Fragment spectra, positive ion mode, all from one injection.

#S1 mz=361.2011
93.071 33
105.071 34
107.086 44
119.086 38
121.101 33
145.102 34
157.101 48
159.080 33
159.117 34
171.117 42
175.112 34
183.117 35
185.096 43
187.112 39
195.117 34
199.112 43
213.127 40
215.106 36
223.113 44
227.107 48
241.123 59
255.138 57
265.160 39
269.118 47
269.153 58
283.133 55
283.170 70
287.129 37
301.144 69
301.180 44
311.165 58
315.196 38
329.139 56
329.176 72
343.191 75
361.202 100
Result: The ion is C21H29O5+. Confidence 0.99. RT = 557 s.
Annotated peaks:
  93.071 C7H9+
  105.071 C8H9+
  107.086 C8H11+
  119.086 C9H11+
  121.101 C9H13+
  145.102 C11H13+
  157.101 C12H13+
  159.080 C11H11O+
  159.117 C12H15+
  171.117 C13H15+ loss of C8H14O5
  175.112 C12H15O+ loss of C9H14O4
  183.117 C14H15+ loss of C7H14O5
  185.096 C13H13O+ loss of C8H16O4
  187.112 C13H15O+ loss of C8H14O4
  195.117 C15H15+ loss of C6H14O5
  199.112 C14H15O+ loss of C7H14O4
  227.107 C15H15O2+ loss of C6H14O3
  241.123 C16H17O2+ loss of C5H12O3
  255.138 C17H19O2+ loss of C4H10O3
  265.160 C19H21O+ loss of C2H8O4
  283.133 C18H19O3+ loss of C3H10O2
  283.170 C19H23O2+ loss of C2H6O3
  287.129 C17H19O4+ loss of C4H10O
  301.144 C18H21O4+ loss of C3H8O
  301.180 C19H25O3+ loss of C2H4O2
  311.165 C20H23O3+ loss of CH6O2
  315.196 C20H27O3+ loss of CH2O2
  329.176 C20H25O4+ loss of CH4O
  343.191 C21H27O4+ loss of H2O
  361.202 C21H29O5+ precursor

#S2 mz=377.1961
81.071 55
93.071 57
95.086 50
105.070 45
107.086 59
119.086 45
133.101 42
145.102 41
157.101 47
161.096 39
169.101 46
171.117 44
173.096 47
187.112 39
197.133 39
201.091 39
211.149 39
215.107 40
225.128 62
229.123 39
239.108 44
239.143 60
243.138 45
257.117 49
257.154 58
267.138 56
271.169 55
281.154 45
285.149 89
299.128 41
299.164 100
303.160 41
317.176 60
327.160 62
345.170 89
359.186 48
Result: Unassigned. RT = 562 s

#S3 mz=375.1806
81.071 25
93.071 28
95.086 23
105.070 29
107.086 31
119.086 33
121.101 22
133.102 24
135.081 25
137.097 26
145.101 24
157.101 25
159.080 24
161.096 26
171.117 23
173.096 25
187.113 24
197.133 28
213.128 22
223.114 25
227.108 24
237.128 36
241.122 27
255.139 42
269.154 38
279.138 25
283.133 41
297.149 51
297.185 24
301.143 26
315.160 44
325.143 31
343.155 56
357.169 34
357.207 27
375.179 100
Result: Unassigned. RT = 552 s

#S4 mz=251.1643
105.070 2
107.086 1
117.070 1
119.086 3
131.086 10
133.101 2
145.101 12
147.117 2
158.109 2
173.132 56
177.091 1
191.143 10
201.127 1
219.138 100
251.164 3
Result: Ion C15H23O3+, likely [M+H]+ of C15H22O3; structure open. Confidence 0.96. RT = 574 s.
Candidates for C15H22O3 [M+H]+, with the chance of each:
  C=C1C2CCC(C)(C)C1CCC(=O)C2C(=O)OC: 6%
  3-(2-adamantyl)-2-(methoxymethyl)prop-2-enoic acid, COCC(=CC1C2CC3CC(C2)CC1C3)C(=O)O: 4%
  not listed: 90%
Annotated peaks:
  131.086 C10H11+ loss of C5H12O3
  145.101 C11H13+ loss of C4H10O3
  173.132 C13H17+ loss of C2H6O3
  191.143 C13H19O+ loss of C2H4O2
  219.138 C14H19O2+ loss of CH4O
  251.164 C15H23O3+ precursor

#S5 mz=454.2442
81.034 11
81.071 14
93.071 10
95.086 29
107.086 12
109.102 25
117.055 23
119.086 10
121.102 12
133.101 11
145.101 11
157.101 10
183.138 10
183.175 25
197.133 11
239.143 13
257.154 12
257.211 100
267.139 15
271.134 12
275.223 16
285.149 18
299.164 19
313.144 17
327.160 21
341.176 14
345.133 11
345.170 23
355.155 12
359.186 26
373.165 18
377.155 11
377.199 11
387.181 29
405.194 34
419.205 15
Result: Ion C23H36NO8+, likely [M+NH4]+ of C23H32O8; structure open. Confidence 0.98. RT = 565 s.
Annotated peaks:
  81.034 C5H5O+
  81.071 C6H9+
  93.071 C7H9+
  95.086 C7H11+
  107.086 C8H11+
  109.102 C8H13+
  117.055 C5H9O3+
  119.086 C9H11+
  121.102 C9H13+
  133.101 C10H13+
  145.101 C11H13+
  157.101 C12H13+
  183.138 C11H19O2+
  183.175 C12H23O+
  197.133 C15H17+
  239.143 C17H19O+
  257.154 C17H21O2+ loss of C6H15NO6
  257.211 C15H29O3+ loss of C8H7NO5
  275.223 C15H31O4+ loss of C8H5NO4
  327.160 C20H23O4+ loss of C3H13NO4
  341.176 C21H25O4+ loss of C2H11NO4
  345.170 C20H25O5+ loss of C3H11NO3
  355.155 C21H23O5+ loss of C2H13NO3
  359.186 C21H27O5+ loss of C2H9NO3
  373.165 C21H25O6+ loss of C2H11NO2
  387.181 C22H27O6+ loss of CH9NO2

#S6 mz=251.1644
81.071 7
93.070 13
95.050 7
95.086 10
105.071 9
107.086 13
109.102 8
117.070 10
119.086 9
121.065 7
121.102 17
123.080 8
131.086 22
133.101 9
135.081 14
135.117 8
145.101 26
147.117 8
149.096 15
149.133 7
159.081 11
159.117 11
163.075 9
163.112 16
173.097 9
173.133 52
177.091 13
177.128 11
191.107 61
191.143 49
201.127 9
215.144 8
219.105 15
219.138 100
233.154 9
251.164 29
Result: Ion C15H23O3+, likely [M+H]+ of C15H22O3; structure open. Confidence 0.90. RT = 579 s.
Annotated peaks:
  81.071 C6H9+ loss of C9H14O3
  93.070 C7H9+ loss of C8H14O3
  95.050 C6H7O+ loss of C9H16O2
  95.086 C7H11+ loss of C8H12O3
  105.071 C8H9+ loss of C7H14O3
  107.086 C8H11+ loss of C7H12O3
  109.102 C8H13+ loss of C7H10O3
  117.070 C9H9+ loss of C6H14O3
  119.086 C9H11+ loss of C6H12O3
  121.065 C8H9O+ loss of C7H14O2
  121.102 C9H13+ loss of C6H10O3
  123.080 C8H11O+ loss of C7H12O2
  131.086 C10H11+ loss of C5H12O3
  133.101 C10H13+ loss of C5H10O3
  135.081 C9H11O+ loss of C6H12O2
  135.117 C10H15+ loss of C5H8O3
  145.101 C11H13+ loss of C4H10O3
  147.117 C11H15+ loss of C4H8O3
  149.096 C10H13O+ loss of C5H10O2
  149.133 C11H17+ loss of C4H6O3
  159.117 C12H15+ loss of C3H8O3
  163.075 C10H11O2+ loss of C5H12O
  163.112 C11H15O+ loss of C4H8O2
  173.097 C12H13O+ loss of C3H10O2
  173.133 C13H17+ loss of C2H6O3
  177.091 C11H13O2+ loss of C4H10O
  177.128 C12H17O+ loss of C3H6O2
  191.107 C12H15O2+ loss of C3H8O
  191.143 C13H19O+ loss of C2H4O2
  215.144 C15H19O+ loss of 2 H2O
  219.138 C14H19O2+ loss of CH4O
  233.154 C15H21O2+ loss of H2O
  251.164 C15H23O3+ precursor

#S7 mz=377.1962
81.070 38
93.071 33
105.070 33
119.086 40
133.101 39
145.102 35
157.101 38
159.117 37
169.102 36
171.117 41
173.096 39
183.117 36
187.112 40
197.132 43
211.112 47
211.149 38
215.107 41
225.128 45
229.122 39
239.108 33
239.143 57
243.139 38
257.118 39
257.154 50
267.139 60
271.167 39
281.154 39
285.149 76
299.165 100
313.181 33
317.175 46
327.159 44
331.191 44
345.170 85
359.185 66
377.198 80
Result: The ion is C21H29O6+. Likely class: Prenol lipids. Confidence 1.00. RT = 557 s.
Annotated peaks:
  81.070 C6H9+
  93.071 C7H9+
  105.070 C8H9+
  119.086 C9H11+
  133.101 C10H13+
  145.102 C11H13+
  157.101 C12H13+
  159.117 C12H15+
  169.102 C13H13+
  171.117 C13H15+
  173.096 C12H13O+
  183.117 C14H15+ loss of C7H14O6
  187.112 C13H15O+ loss of C8H14O5
  211.112 C15H15O+ loss of C6H14O5
  211.149 C16H19+ loss of C5H10O6
  215.107 C14H15O2+ loss of C7H14O4
  225.128 C16H17O+ loss of C5H12O5
  229.122 C15H17O2+ loss of C6H12O4
  239.143 C17H19O+ loss of C4H10O5
  243.139 C16H19O2+ loss of C5H10O4
  257.118 C16H17O3+ loss of C5H12O3
  257.154 C17H21O2+ loss of C4H8O4
  267.139 C18H19O2+ loss of C3H10O4
  281.154 C19H21O2+ loss of C2H8O4
  285.149 C18H21O3+ loss of C3H8O3
  299.165 C19H23O3+ loss of C2H6O3
  313.181 C20H25O3+ loss of CH2O2 + H2O
  317.175 C19H25O4+ loss of C2H4O2
  327.159 C20H23O4+ loss of CH6O2
  331.191 C20H27O4+ loss of CH2O2
  345.170 C20H25O5+ loss of CH4O
  359.185 C21H27O5+ loss of H2O
  377.198 C21H29O6+ precursor

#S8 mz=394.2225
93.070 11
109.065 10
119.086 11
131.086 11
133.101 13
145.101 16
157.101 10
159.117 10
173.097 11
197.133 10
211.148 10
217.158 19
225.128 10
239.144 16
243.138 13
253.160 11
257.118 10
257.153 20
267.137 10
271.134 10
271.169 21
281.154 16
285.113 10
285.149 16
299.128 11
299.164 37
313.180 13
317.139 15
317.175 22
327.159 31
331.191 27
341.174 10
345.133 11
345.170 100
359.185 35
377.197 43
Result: Ion C21H32NO6+, likely [M+NH4]+ of C21H28O6; structure open. Confidence 0.98. RT = 550 s.
Annotated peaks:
  93.070 C7H9+
  109.065 C7H9O+
  119.086 C9H11+
  131.086 C10H11+
  133.101 C10H13+
  145.101 C11H13+
  157.101 C12H13+
  159.117 C12H15+
  173.097 C12H13O+
  197.133 C15H17+ loss of C6H15NO6
  243.138 C16H19O2+ loss of C5H13NO4
  253.160 C18H21O+ loss of C3H11NO5
  271.169 C18H23O2+ loss of C3H9NO4
  281.154 C19H21O2+ loss of C2H11NO4
  285.149 C18H21O3+ loss of C3H11NO3
  299.164 C19H23O3+ loss of C2H9NO3
  313.180 C20H25O3+ loss of CH7NO3
  317.139 C18H21O5+ loss of C3H11NO
  317.175 C19H25O4+ loss of C2H7NO2
  327.159 C20H23O4+ loss of CH9NO2
  331.191 C20H27O4+ loss of CH5NO2
  345.170 C20H25O5+ loss of CH7NO
  377.197 C21H29O6+ loss of NH3

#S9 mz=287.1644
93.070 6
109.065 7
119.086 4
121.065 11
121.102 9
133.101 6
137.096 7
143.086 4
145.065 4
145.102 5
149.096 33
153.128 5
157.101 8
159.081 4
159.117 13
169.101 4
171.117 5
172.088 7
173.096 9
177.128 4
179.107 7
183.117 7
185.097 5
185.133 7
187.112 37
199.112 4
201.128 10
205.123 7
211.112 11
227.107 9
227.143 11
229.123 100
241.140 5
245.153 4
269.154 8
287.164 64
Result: The ion is C18H23O3+. Confidence 1.00. RT = 568 s.
Annotated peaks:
  93.070 C7H9+ loss of C11H14O3
  109.065 C7H9O+ loss of C11H14O2
  119.086 C9H11+ loss of C9H12O3
  121.065 C8H9O+ loss of C10H14O2
  121.102 C9H13+ loss of C9H10O3
  133.101 C10H13+ loss of C8H10O3
  137.096 C9H13O+ loss of C9H10O2
  143.086 C11H11+ loss of C7H12O3
  145.065 C10H9O+ loss of C8H14O2
  145.102 C11H13+ loss of C7H10O3
  149.096 C10H13O+ loss of C8H10O2
  153.128 C10H17O+ loss of C8H6O2
  157.101 C12H13+ loss of C6H10O3
  159.081 C11H11O+ loss of C7H12O2
  159.117 C12H15+ loss of C6H8O3
  169.101 C13H13+ loss of C5H10O3
  171.117 C13H15+ loss of C5H8O3
  173.096 C12H13O+ loss of C6H10O2
  179.107 C11H15O2+ loss of C7H8O
  183.117 C14H15+ loss of C4H8O3
  185.097 C13H13O+ loss of C5H10O2
  185.133 C14H17+ loss of C4H6O3
  187.112 C13H15O+ loss of C5H8O2
  199.112 C14H15O+ loss of C4H8O2
  201.128 C14H17O+ loss of C4H6O2
  205.123 C13H17O2+ loss of C5H6O
  211.112 C15H15O+ loss of C3H8O2
  227.107 C15H15O2+ loss of C3H8O
  229.123 C15H17O2+ loss of C3H6O
  269.154 C18H21O2+ loss of H2O
  287.164 C18H23O3+ precursor

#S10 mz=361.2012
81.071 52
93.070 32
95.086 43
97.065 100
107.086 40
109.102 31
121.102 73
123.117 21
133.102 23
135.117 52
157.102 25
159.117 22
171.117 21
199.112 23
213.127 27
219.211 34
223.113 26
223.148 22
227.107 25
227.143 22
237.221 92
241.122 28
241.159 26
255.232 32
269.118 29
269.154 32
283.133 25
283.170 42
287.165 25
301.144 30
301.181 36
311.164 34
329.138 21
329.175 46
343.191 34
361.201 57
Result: The ion is C21H29O5+. Confidence 1.00. RT = 578 s.
Annotated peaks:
  81.071 C6H9+
  93.070 C7H9+
  95.086 C7H11+
  97.065 C6H9O+
  107.086 C8H11+
  109.102 C8H13+
  121.102 C9H13+
  123.117 C9H15+
  133.102 C10H13+
  135.117 C10H15+
  157.102 C12H13+
  159.117 C12H15+
  171.117 C13H15+ loss of C8H14O5
  199.112 C14H15O+ loss of C7H14O4
  213.127 C15H17O+ loss of C6H12O4
  227.107 C15H15O2+ loss of C6H14O3
  227.143 C16H19O+ loss of C5H10O4
  241.159 C17H21O+ loss of C4H8O4
  269.154 C18H21O2+ loss of C3H8O3
  283.133 C18H19O3+ loss of C3H10O2
  283.170 C19H23O2+ loss of C2H6O3
  287.165 C18H23O3+ loss of C3H6O2
  301.144 C18H21O4+ loss of C3H8O
  301.181 C19H25O3+ loss of C2H4O2
  311.164 C20H23O3+ loss of CH6O2
  329.175 C20H25O4+ loss of CH4O
  343.191 C21H27O4+ loss of H2O
  361.201 C21H29O5+ precursor

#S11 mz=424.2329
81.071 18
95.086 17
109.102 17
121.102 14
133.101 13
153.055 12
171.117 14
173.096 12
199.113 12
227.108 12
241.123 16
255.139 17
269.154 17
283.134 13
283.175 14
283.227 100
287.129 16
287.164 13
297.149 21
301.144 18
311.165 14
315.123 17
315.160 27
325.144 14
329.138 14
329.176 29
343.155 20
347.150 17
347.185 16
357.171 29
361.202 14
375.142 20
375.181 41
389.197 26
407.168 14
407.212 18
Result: Ion C22H34NO7+, likely [M+NH4]+ of C22H30O7; structure open. Confidence 0.96. RT = 549 s.
Annotated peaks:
  81.071 C6H9+
  95.086 C7H11+
  109.102 C8H13+
  121.102 C9H13+
  133.101 C10H13+
  153.055 C8H9O3+
  171.117 C13H15+
  173.096 C12H13O+
  199.113 C14H15O+
  227.108 C15H15O2+ loss of C7H19NO5
  283.175 C12H27O7+ loss of C10H7N
  283.227 C17H31O3+ loss of C5H3NO4
  287.164 C18H23O3+ loss of C4H11NO4
  297.149 C19H21O3+ loss of C3H13NO4
  311.165 C20H23O3+ loss of C2H11NO4
  315.160 C19H23O4+ loss of C3H11NO3
  325.144 C20H21O4+ loss of C2H13NO3
  329.176 C20H25O4+ loss of C2H9NO3
  343.155 C20H23O5+ loss of C2H11NO2
  347.150 C19H23O6+ loss of C3H11NO
  357.171 C21H25O5+ loss of CH9NO2
  361.202 C21H29O5+ loss of CH5NO2
  375.181 C21H27O6+ loss of CH7NO
  389.197 C22H29O6+ loss of H2O + NH3

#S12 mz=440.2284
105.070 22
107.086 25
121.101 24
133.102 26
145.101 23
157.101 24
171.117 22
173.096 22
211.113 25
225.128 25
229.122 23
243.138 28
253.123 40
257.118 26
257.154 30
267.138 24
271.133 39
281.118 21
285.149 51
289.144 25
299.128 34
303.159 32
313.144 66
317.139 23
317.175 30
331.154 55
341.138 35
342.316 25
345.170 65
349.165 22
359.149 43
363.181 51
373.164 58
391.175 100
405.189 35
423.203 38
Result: Ion C22H34NO8+, likely [M+NH4]+ of C22H30O8; structure open. Confidence 0.98. RT = 553 s.
Annotated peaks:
  105.070 C8H9+
  107.086 C8H11+
  121.101 C9H13+
  133.102 C10H13+
  145.101 C11H13+
  157.101 C12H13+
  171.117 C13H15+
  173.096 C12H13O+
  211.113 C15H15O+
  225.128 C16H17O+
  243.138 C16H19O2+ loss of C6H15NO6
  257.154 C17H21O2+ loss of C5H13NO6
  289.144 C17H21O4+ loss of C5H13NO4
  313.144 C19H21O4+ loss of C3H13NO4
  317.175 C19H25O4+ loss of C3H9NO4
  331.154 C19H23O5+ loss of C3H11NO3
  341.138 C20H21O5+ loss of C2H13NO3
  345.170 C20H25O5+ loss of C2H9NO3
  349.165 C19H25O6+ loss of C3H9NO2
  359.149 C20H23O6+ loss of C2H11NO2
  363.181 C20H27O6+ loss of C2H7NO2
  391.175 C21H27O7+ loss of CH7NO
  423.203 C22H31O8+ loss of NH3

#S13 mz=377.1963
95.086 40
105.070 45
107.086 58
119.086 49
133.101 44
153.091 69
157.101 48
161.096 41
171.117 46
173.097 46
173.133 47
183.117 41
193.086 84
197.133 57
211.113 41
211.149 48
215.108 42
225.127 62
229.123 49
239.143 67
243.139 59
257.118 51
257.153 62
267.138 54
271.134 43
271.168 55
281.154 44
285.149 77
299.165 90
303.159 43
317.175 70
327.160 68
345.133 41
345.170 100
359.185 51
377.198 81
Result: Ion C21H29O6+, likely [M+H]+ of C21H28O6; structure open. Confidence 0.87. RT = 569 s.
Annotated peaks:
  95.086 C7H11+
  105.070 C8H9+
  107.086 C8H11+
  119.086 C9H11+
  133.101 C10H13+
  153.091 C9H13O2+
  157.101 C12H13+
  161.096 C11H13O+
  171.117 C13H15+
  173.097 C12H13O+
  173.133 C13H17+
  183.117 C14H15+ loss of C7H14O6
  193.086 C11H13O3+ loss of C10H16O3
  197.133 C15H17+ loss of C6H12O6
  211.113 C15H15O+ loss of C6H14O5
  211.149 C16H19+ loss of C5H10O6
  215.108 C14H15O2+ loss of C7H14O4
  225.127 C16H17O+ loss of C5H12O5
  229.123 C15H17O2+ loss of C6H12O4
  239.143 C17H19O+ loss of C4H10O5
  243.139 C16H19O2+ loss of C5H10O4
  257.118 C16H17O3+ loss of C5H12O3
  267.138 C18H19O2+ loss of C3H10O4
  271.134 C17H19O3+ loss of C4H10O3
  281.154 C19H21O2+ loss of C2H8O4
  285.149 C18H21O3+ loss of C3H8O3
  299.165 C19H23O3+ loss of C2H6O3
  303.159 C18H23O4+ loss of C3H6O2
  317.175 C19H25O4+ loss of C2H4O2
  327.160 C20H23O4+ loss of CH6O2
  345.170 C20H25O5+ loss of CH4O
  377.198 C21H29O6+ precursor

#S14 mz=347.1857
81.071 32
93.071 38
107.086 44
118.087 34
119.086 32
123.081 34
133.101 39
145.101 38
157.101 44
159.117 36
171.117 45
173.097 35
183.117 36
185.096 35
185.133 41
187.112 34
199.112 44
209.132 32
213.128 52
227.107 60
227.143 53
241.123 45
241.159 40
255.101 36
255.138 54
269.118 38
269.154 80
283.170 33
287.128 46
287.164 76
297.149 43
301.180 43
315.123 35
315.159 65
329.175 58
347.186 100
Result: The ion is C20H27O5+. Confidence 1.00. RT = 561 s.
Annotated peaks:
  81.071 C6H9+
  93.071 C7H9+
  107.086 C8H11+
  119.086 C9H11+
  123.081 C8H11O+
  133.101 C10H13+
  145.101 C11H13+
  157.101 C12H13+ loss of C8H14O5
  159.117 C12H15+ loss of C8H12O5
  171.117 C13H15+ loss of C7H12O5
  173.097 C12H13O+ loss of C8H14O4
  183.117 C14H15+ loss of C6H12O5
  185.096 C13H13O+ loss of C7H14O4
  185.133 C14H17+ loss of C6H10O5
  187.112 C13H15O+ loss of C7H12O4
  199.112 C14H15O+ loss of C6H12O4
  213.128 C15H17O+ loss of C5H10O4
  227.107 C15H15O2+ loss of C5H12O3
  241.123 C16H17O2+ loss of C4H10O3
  241.159 C17H21O+ loss of C3H6O4
  255.138 C17H19O2+ loss of C3H8O3
  269.118 C17H17O3+ loss of C3H10O2
  269.154 C18H21O2+ loss of C2H6O3
  283.170 C19H23O2+ loss of CH2O2 + H2O
  287.128 C17H19O4+ loss of C3H8O
  287.164 C18H23O3+ loss of C2H4O2
  297.149 C19H21O3+ loss of CH6O2
  301.180 C19H25O3+ loss of CH2O2
  315.159 C19H23O4+ loss of CH4O
  329.175 C20H25O4+ loss of H2O
  347.186 C20H27O5+ precursor

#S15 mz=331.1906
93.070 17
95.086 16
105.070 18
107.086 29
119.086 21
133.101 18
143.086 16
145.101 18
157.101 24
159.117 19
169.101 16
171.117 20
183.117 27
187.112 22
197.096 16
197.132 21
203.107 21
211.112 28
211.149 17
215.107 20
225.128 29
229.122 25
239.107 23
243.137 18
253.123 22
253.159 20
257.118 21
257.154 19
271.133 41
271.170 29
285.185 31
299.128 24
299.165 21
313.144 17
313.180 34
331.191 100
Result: The ion is C20H27O4+. Confidence 1.00. RT = 571 s.
Annotated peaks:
  93.070 C7H9+
  95.086 C7H11+
  105.070 C8H9+
  107.086 C8H11+
  119.086 C9H11+
  133.101 C10H13+ loss of C10H14O4
  143.086 C11H11+ loss of C9H16O4
  145.101 C11H13+ loss of C9H14O4
  157.101 C12H13+ loss of C8H14O4
  159.117 C12H15+ loss of C8H12O4
  169.101 C13H13+ loss of C7H14O4
  171.117 C13H15+ loss of C7H12O4
  183.117 C14H15+ loss of C6H12O4
  187.112 C13H15O+ loss of C7H12O3
  197.096 C14H13O+ loss of C6H14O3
  197.132 C15H17+ loss of C5H10O4
  203.107 C13H15O2+ loss of C7H12O2
  211.112 C15H15O+ loss of C5H12O3
  211.149 C16H19+ loss of C4H8O4
  215.107 C14H15O2+ loss of C6H12O2
  225.128 C16H17O+ loss of C4H10O3
  229.122 C15H17O2+ loss of C5H10O2
  253.123 C17H17O2+ loss of C3H10O2
  253.159 C18H21O+ loss of C2H6O3
  257.118 C16H17O3+ loss of C4H10O
  257.154 C17H21O2+ loss of C3H6O2
  271.133 C17H19O3+ loss of C3H8O
  271.170 C18H23O2+ loss of C2H4O2
  285.185 C19H25O2+ loss of CH2O2
  299.165 C19H23O3+ loss of CH4O
  313.180 C20H25O3+ loss of H2O
  331.191 C20H27O4+ precursor

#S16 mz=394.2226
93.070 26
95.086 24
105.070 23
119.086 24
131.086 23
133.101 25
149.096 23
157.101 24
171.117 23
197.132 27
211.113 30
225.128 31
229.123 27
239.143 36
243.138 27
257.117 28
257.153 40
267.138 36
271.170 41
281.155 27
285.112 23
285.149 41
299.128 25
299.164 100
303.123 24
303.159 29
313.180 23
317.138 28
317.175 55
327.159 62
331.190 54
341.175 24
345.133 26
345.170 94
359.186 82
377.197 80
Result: Ion C21H32NO6+, likely [M+NH4]+ of C21H28O6; structure open. Confidence 0.96. RT = 563 s.
Annotated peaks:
  93.070 C7H9+
  95.086 C7H11+
  105.070 C8H9+
  119.086 C9H11+
  131.086 C10H11+
  133.101 C10H13+
  149.096 C10H13O+
  157.101 C12H13+
  171.117 C13H15+
  197.132 C15H17+ loss of C6H15NO6
  211.113 C15H15O+ loss of C6H17NO5
  229.123 C15H17O2+ loss of C6H15NO4
  243.138 C16H19O2+ loss of C5H13NO4
  267.138 C18H19O2+ loss of C3H13NO4
  271.170 C18H23O2+ loss of C3H9NO4
  281.155 C19H21O2+ loss of C2H11NO4
  285.149 C18H21O3+ loss of C3H11NO3
  299.128 C18H19O4+ loss of C3H13NO2
  299.164 C19H23O3+ loss of C2H9NO3
  303.159 C18H23O4+ loss of C3H9NO2
  313.180 C20H25O3+ loss of CH7NO3
  317.138 C18H21O5+ loss of C3H11NO
  317.175 C19H25O4+ loss of C2H7NO2
  327.159 C20H23O4+ loss of CH9NO2
  331.190 C20H27O4+ loss of CH5NO2
  341.175 C21H25O4+ loss of 2 H2O + NH3
  345.170 C20H25O5+ loss of CH7NO
  359.186 C21H27O5+ loss of H2O + NH3
  377.197 C21H29O6+ loss of NH3

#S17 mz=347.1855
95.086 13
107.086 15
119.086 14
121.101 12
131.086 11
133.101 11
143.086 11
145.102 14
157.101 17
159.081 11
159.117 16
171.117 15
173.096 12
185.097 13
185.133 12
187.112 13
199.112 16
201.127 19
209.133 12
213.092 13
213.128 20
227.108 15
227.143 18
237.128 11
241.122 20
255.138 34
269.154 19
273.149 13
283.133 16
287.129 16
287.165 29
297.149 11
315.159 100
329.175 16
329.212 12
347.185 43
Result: The ion is C20H27O5+. Confidence 1.00. RT = 579 s.
Annotated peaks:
  95.086 C7H11+
  107.086 C8H11+
  119.086 C9H11+
  121.101 C9H13+
  131.086 C10H11+
  133.101 C10H13+
  143.086 C11H11+
  145.102 C11H13+
  157.101 C12H13+ loss of C8H14O5
  159.081 C11H11O+ loss of C9H16O4
  159.117 C12H15+ loss of C8H12O5
  171.117 C13H15+ loss of C7H12O5
  173.096 C12H13O+ loss of C8H14O4
  185.097 C13H13O+ loss of C7H14O4
  185.133 C14H17+ loss of C6H10O5
  187.112 C13H15O+ loss of C7H12O4
  199.112 C14H15O+ loss of C6H12O4
  201.127 C14H17O+ loss of C6H10O4
  209.133 C16H17+ loss of C4H10O5
  213.092 C14H13O2+ loss of C6H14O3
  213.128 C15H17O+ loss of C5H10O4
  227.108 C15H15O2+ loss of C5H12O3
  237.128 C17H17O+ loss of C3H10O4
  241.122 C16H17O2+ loss of C4H10O3
  255.138 C17H19O2+ loss of C3H8O3
  269.154 C18H21O2+ loss of C2H6O3
  273.149 C17H21O3+ loss of C3H6O2
  283.133 C18H19O3+ loss of C2H8O2
  287.129 C17H19O4+ loss of C3H8O
  287.165 C18H23O3+ loss of C2H4O2
  297.149 C19H21O3+ loss of CH6O2
  315.159 C19H23O4+ loss of CH4O
  329.175 C20H25O4+ loss of H2O
  347.185 C20H27O5+ precursor

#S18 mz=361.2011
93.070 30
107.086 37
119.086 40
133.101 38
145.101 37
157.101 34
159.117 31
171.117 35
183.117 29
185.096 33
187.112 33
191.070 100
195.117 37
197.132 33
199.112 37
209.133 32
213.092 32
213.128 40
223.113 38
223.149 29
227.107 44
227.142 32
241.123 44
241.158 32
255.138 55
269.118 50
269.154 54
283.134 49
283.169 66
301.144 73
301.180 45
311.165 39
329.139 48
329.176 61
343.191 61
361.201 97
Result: The ion is C21H29O5+. Confidence 0.99. RT = 564 s.
Annotated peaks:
  93.070 C7H9+
  107.086 C8H11+
  119.086 C9H11+
  133.101 C10H13+
  145.101 C11H13+
  157.101 C12H13+
  159.117 C12H15+
  171.117 C13H15+ loss of C8H14O5
  183.117 C14H15+ loss of C7H14O5
  187.112 C13H15O+ loss of C8H14O4
  191.070 C11H11O3+ loss of C10H18O2
  195.117 C15H15+ loss of C6H14O5
  199.112 C14H15O+ loss of C7H14O4
  209.133 C16H17+ loss of C5H12O5
  213.092 C14H13O2+ loss of C7H16O3
  213.128 C15H17O+ loss of C6H12O4
  223.149 C17H19+ loss of C4H10O5
  227.107 C15H15O2+ loss of C6H14O3
  241.123 C16H17O2+ loss of C5H12O3
  255.138 C17H19O2+ loss of C4H10O3
  269.154 C18H21O2+ loss of C3H8O3
  283.134 C18H19O3+ loss of C3H10O2
  283.169 C19H23O2+ loss of C2H6O3
  301.144 C18H21O4+ loss of C3H8O
  301.180 C19H25O3+ loss of C2H4O2
  311.165 C20H23O3+ loss of CH6O2
  329.176 C20H25O4+ loss of CH4O
  343.191 C21H27O4+ loss of H2O
  361.201 C21H29O5+ precursor

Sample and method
Source given for the study: environmental samples
Mass spectrometer: Q Exactive
Preparation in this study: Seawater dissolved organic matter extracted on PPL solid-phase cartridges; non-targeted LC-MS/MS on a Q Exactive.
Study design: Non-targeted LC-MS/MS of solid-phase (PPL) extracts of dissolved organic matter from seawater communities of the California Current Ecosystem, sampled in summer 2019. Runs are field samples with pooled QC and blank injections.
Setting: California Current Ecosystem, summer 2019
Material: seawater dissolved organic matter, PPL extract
Extract: PPL solid-phase extraction
Dataset: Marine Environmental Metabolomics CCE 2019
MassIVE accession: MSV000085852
